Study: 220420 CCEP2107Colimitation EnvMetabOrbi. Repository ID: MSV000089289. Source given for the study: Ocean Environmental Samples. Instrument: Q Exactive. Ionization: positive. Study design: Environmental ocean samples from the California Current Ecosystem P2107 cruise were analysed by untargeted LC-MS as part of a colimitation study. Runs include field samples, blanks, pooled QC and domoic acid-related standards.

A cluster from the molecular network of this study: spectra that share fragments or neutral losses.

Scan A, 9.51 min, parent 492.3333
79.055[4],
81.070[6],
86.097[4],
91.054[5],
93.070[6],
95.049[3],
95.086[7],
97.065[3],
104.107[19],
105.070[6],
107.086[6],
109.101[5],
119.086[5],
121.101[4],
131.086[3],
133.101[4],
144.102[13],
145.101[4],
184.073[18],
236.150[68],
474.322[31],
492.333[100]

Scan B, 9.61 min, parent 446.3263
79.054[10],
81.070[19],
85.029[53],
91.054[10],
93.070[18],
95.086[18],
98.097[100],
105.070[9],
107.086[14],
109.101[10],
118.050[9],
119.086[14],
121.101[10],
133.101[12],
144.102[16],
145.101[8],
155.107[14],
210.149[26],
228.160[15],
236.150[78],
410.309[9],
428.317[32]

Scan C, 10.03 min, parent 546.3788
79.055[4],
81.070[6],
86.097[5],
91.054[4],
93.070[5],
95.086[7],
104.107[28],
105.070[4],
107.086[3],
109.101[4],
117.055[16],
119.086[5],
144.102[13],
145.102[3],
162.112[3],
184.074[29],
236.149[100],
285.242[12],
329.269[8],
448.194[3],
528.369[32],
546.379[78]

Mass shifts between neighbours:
C vs A: delta m/z 54.046, +C4H6
A vs B: delta m/z 46.007, +CH2O2

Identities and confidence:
A: Level 3: LDGTS 18:5 | C28H45NO6 | [M+H]+. Double-bond position and branching are not determined.
C: Fragments are those of a lyso-DGTS or lyso-DGTA betaine lipid. Mass fits LDGTS 22:6, C32H51NO6, as [M+H]+.
B: Composition C27H44NO4+; not identified further.
